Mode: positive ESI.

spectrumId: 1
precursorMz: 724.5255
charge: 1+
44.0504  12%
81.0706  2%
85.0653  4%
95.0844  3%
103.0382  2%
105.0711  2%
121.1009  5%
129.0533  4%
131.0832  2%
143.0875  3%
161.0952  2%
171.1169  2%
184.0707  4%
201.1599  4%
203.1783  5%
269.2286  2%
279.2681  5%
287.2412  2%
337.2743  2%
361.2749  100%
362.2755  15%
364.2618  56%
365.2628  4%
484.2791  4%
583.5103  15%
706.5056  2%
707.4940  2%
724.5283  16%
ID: Likely formula C41H74NO7P ([M+H]+, ion C41H75NO7P+). Likely class: Glycerophospholipids. Eluted at 1.1 min.
Peak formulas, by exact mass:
44.0504: C2H6N+
85.0653: C5H9O+
121.1009: C9H13+
203.1783: C15H23+
279.2681: C19H35O+
361.2749: C23H37O3+
484.2791: C25H43NO6P+
583.5103: C39H67O3+
724.5283: precursor

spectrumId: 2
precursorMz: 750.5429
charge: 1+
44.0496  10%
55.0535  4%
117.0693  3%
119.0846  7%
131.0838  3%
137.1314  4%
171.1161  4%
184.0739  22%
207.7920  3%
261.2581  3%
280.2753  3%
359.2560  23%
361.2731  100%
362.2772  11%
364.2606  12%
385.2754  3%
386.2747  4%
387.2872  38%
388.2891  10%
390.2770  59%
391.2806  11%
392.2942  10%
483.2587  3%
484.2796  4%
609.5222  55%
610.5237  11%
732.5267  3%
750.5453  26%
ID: Ion formula C43H77NO7P+; adduct and structure open. Eluted at 1.1 min.
Peak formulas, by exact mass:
44.0496: C2H6N+
119.0846: C9H11+
137.1314: C10H17+
359.2560: C23H35O3+
361.2731: C23H37O3+
387.2872: C25H39O3+
484.2796: C25H43NO6P+
609.5222: C41H69O3+
750.5453: precursor

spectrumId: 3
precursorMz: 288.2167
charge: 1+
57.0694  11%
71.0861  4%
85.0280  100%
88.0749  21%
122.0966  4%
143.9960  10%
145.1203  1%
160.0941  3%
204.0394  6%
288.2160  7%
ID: Ion formula C15H30NO4+; adduct and structure open. Likely class: Fatty Acyls. Eluted at 2.0 min.
Peak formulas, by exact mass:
57.0694: C4H9+
85.0280: C4H5O2+
88.0749: C4H10NO+
288.2160: precursor

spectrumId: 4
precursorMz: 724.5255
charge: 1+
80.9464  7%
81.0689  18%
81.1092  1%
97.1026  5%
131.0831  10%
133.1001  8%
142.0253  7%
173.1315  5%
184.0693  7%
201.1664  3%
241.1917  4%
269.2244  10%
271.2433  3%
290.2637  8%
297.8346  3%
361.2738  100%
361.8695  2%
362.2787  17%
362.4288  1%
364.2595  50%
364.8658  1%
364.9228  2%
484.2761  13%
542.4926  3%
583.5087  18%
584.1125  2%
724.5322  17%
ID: Ion formula C41H75NO7P+; adduct and structure open. Eluted at 2.1 min.
Peak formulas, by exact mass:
81.0689: C6H9+
133.1001: C10H13+
142.0253: C2H9NO4P+
173.1315: C13H17+
269.2244: C20H29+
361.2738: C23H37O3+
364.2595: C18H39NO4P+
583.5087: C39H67O3+
724.5322: precursor

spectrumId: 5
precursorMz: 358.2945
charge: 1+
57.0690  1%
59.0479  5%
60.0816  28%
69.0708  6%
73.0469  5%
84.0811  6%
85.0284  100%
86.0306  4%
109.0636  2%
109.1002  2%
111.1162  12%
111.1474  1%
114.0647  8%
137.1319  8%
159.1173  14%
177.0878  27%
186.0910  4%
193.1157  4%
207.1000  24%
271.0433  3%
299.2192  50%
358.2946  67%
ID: Fragments are those of a acylcarnitine. Mass fits CAR 13:0, C20H39NO4, as [M+H]+. Eluted at 3.6 min.
Peak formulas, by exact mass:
59.0479: C3H7O+
60.0816: C3H10N+
69.0708: C5H9+
84.0811: C5H10N+
85.0284: C4H5O2+
111.1162: C8H15+
137.1319: C10H17+
159.1173: C12H15+
299.2192: C17H31O4+
358.2946: precursor

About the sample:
Species: Homo sapiens
Mass spectrometer: 6545 Q-TOF LC/MS
Dose: 10 uL injection
Dataset: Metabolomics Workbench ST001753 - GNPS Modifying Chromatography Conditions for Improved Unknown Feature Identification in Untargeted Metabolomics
